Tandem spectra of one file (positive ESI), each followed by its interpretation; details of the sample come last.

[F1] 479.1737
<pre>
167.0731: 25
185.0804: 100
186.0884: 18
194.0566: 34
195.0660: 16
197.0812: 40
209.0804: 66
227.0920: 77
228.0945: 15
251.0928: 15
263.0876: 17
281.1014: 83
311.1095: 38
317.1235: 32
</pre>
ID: Tentative: Kelampayoside A (C20H30O13, [M+H]+), COc1cc(OC2OC(COC3OCC(O)(CO)C3O)C(O)C(O)C2O)cc(OC)c1OC, or a close isomer. The spectrum does not separate it from 2-[(3,4,5-trihydroxyoxan-2-yl)oxymethyl]-6-(3,4,5-trimethoxyphenoxy)oxane-3,4,5-triol (COc1cc(OC2OC(COC3OCC(O)C(O)C3O)C(O)C(O)C2O)cc(OC)c1OC). (Organic oxygen compounds > Organooxygen compounds). Eluted at 2.3 min.
Peak assignments: 185.0804 = C9H13O4+ | 195.0660 = C10H11O4+ | 197.0812 = C10H13O4+ | 209.0804 = C11H13O4+ | 227.0920 = C11H15O5+ | 251.0928 = C13H15O5+ | 281.1014 = C14H17O6+ | 311.1095 = C15H19O7+

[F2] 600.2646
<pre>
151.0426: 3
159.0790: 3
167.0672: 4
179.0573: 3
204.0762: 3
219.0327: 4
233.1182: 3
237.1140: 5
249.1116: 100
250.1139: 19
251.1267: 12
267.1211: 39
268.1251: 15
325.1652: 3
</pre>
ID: Tentative: Lyoniresinol 9'-glucoside (C28H38O13, [M+NH4]+), COc1cc(C2c3c(cc(OC)c(O)c3OC)CC(CO)C2COC2OC(CO)C(O)C(O)C2O)cc(OC)c1O, or a close isomer. The spectrum does not separate it from COc1cc(C2c3c(cc(OC)c(O)c3OC)CC(COC3OC(CO)C(O)C(O)C3O)C2CO)cc(OC)c1O. Compound class: Lignans, neolignans and related compounds / Lignan glycosides. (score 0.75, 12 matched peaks). Eluted at 2.7 min.
Peak assignments: 159.0790 = C11H11O+ | 233.1182 = C14H17O3+ | 249.1116 = C14H17O4+ | 251.1267 = C14H19O4+ | 267.1211 = C14H19O5+

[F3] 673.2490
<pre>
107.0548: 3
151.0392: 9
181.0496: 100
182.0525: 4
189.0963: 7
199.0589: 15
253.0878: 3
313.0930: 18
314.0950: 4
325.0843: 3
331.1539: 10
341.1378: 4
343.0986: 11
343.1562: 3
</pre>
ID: Composition C34H41O14+; not identified further. Eluted at 3.5 min.
Peak assignments: 151.0392 = C8H7O3+ | 181.0496 = C9H9O4+ | 199.0589 = C9H11O5+ | 313.0930 = C14H17O8+ | 331.1539 = C19H23O5+ | 343.0986 = C22H15O4+

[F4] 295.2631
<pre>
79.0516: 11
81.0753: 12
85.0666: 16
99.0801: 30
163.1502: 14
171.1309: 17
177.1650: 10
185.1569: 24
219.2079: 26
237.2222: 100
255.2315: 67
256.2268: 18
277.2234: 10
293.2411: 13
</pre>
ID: Composition C19H35O2+; not identified further. Eluted at 7.1 min.
Peak assignments: 99.0801 = C6H11O+ | 237.2222 = C16H29O+ loss of C3H6O | 255.2315 = C16H31O2+ loss of C3H4
Structure candidates for C19H34O2 [M+H]+, most likely first: prop-2-enyl hexadec-9-enoate, C=CCOC(=O)CCCCCCCC=CCCCCCC (10%) | [(2E)-3,7-dimethylocta-2,6-dienyl] nonanoate, CCCCCCCCC(=O)OCC=C(C)CCC=C(C)C (6%) | prop-2-enyl 10-cyclohexyldecanoate, C=CCOC(=O)CCCCCCCCCC1CCCCC1 (3%) | not listed (81%)

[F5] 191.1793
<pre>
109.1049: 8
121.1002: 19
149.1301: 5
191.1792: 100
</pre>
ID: Composition C14H23+; not identified further. Possibly formed in the source. Eluted at 6.6 min.
Peak assignments: 121.1002 = C9H13+ loss of C5H10 | 191.1792 = C14H23+ (precursor)

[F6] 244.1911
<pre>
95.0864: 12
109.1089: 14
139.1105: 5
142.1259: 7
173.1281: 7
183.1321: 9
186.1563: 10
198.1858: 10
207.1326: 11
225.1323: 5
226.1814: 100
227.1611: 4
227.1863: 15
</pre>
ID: C13H26NO3+; most likely C13H25NO3 as [M+H]+. No structure assigned. Eluted at 4.1 min.
Peak assignments: 95.0864 = C7H11+ | 139.1105 = C9H15O+ | 198.1858 = C12H24NO+ loss of CH2O2 | 226.1814 = C13H24NO2+ loss of H2O

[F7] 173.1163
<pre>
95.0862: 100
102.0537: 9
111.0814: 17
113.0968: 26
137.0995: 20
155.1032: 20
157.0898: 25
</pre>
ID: Composition C9H17O3+; not identified further. Eluted at 3.6 min.
Peak assignments: 95.0862 = C7H11+ loss of C2H6O3 | 111.0814 = C7H11O+ loss of C2H6O2 | 113.0968 = C7H13O+ loss of C2H4O2

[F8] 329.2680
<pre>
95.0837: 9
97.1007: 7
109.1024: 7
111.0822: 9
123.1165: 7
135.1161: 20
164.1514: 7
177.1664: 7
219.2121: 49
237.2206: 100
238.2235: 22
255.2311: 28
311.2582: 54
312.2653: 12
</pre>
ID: Composition C19H37O4+; not identified further. Eluted at 6.7 min.
Peak assignments: 97.1007 = C7H13+ | 123.1165 = C9H15+ | 135.1161 = C10H15+ | 219.2121 = C16H27+ | 237.2206 = C16H29O+ loss of C3H8O3 | 255.2311 = C16H31O2+ loss of C3H6O2 | 311.2582 = C19H35O3+ loss of H2O

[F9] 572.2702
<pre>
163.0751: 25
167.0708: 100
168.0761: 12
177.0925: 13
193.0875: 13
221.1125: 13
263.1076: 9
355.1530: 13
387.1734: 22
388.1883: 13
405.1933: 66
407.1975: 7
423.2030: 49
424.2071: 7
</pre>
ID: Composition C27H42NO12+; not identified further. Likely class: Lignan glycosides. Eluted at 3.0 min.
Peak assignments: 163.0751 = C10H11O2+ | 167.0708 = C9H11O3+ | 263.1076 = C18H15O2+

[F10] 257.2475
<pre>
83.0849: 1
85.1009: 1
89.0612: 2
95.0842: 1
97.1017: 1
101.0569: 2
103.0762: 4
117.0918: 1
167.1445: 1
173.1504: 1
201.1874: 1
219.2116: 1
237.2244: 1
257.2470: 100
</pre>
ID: C16H33O2+; most likely C16H32O2 as [M+H]+. No structure assigned. Likely class: Fatty Acyls. Eluted at 7.6 min.
Peak assignments: 83.0849 = C6H11+ | 85.1009 = C6H13+ | 95.0842 = C7H11+ | 97.1017 = C7H13+ | 103.0762 = C5H11O2+ | 117.0918 = C6H13O2+ | 257.2470 = C16H33O2+ (precursor)
Structure candidates for C16H32O2 [M+H]+, most likely first: Palmitic acid, CCCCCCCCCCCCCCCC(=O)O (12%) | not listed (88%)

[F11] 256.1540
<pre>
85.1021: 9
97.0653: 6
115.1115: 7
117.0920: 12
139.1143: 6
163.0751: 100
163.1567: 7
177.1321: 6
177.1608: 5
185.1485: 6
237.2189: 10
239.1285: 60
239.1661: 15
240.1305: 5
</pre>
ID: C13H22NO4+; most likely C13H18O4 as [M+NH4]+. No structure assigned. Likely class: Benzene and substituted derivatives. Eluted at 4.1 min.
Peak assignments: 85.1021 = C6H13+ | 97.0653 = C6H9O+ | 115.1115 = C7H15O+ | 117.0920 = C6H13O2+ | 163.0751 = C10H11O2+ loss of C3H11NO2 | 239.1285 = C13H19O4+ loss of NH3

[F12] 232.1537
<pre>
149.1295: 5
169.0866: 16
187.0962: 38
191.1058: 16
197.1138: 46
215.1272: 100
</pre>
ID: C11H22NO4+; most likely C11H18O4 as [M+NH4]+. No structure assigned. Eluted at 3.8 min.
Peak assignments: 169.0866 = C9H13O3+ loss of C2H9NO | 187.0962 = C9H15O4+ loss of C2H7N | 215.1272 = C11H19O4+ loss of NH3

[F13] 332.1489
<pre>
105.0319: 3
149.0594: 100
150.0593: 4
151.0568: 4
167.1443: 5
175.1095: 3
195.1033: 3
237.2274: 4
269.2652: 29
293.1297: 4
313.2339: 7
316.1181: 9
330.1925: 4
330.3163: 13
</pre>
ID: Composition C18H22NO5+; not identified further. Eluted at 5.5 min.
Peak assignments: 149.0594 = C9H9O2+ | 316.1181 = C17H18NO5+ loss of CH4

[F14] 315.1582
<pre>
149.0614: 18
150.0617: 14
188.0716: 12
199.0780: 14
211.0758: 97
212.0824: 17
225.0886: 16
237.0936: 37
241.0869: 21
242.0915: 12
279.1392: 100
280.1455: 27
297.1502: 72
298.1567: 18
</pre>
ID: C19H23O4+; most likely C19H22O4 as [M+H]+. No structure assigned. Eluted at 2.7 min.
Peak assignments: 211.0758 = C14H11O2+ | 241.0869 = C15H13O3+ loss of C4H10O | 279.1392 = C19H19O2+ loss of 2 H2O | 297.1502 = C19H21O3+ loss of H2O
Structure candidates for C19H22O4 [M+H]+, most likely first: Oc1ccc2cc1Oc1ccc(cc1)CCC(O)CC(O)CC2 (16%) | Oc1ccc2cc1Oc1ccc(cc1)CCCCC(O)C(O)C2 (in silico) (4%) | Oc1ccc2cc1Oc1ccc(cc1)C(O)CCCC(O)CC2 (4%) | Oc1ccc2cc1Oc1ccc(cc1)C(O)CC(O)CCCC2 (3%) | not listed (73%)

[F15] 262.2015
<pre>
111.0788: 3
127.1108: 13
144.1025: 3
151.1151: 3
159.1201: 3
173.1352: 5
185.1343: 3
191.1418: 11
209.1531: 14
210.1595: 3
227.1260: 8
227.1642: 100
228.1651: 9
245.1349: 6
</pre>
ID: C13H28NO4+; most likely C13H24O4 as [M+NH4]+. No structure assigned. Eluted at 2.9 min.
Peak assignments: 127.1108 = C8H15O+ | 191.1418 = C13H19O+ loss of H9NO3 | 209.1531 = C13H21O2+ loss of 2 H2O + NH3 | 227.1642 = C13H23O3+ loss of H2O + NH3

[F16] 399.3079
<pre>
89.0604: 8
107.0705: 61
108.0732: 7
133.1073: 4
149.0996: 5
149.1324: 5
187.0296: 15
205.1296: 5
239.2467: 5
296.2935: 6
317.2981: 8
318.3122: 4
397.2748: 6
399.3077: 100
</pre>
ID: C21H44NaO5+; most likely C21H44O5 as [M+Na]+. No structure assigned. This ion alone may not settle the call. Eluted at 7.1 min.
Peak assignments: 107.0705 = C4H11O3+ | 149.1324 = C11H17+ | 399.3077 = C21H44NaO5+ (precursor)

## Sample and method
Organism: Homo sapiens
Instrument: maXis
Preparation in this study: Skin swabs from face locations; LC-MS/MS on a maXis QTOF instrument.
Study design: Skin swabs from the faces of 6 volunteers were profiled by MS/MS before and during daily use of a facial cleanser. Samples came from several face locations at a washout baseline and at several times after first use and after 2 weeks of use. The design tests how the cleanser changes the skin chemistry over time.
Time: day 1, 24 hours after first use
Material: facial skin swab
Treatment: Colgate facial cleanser
Data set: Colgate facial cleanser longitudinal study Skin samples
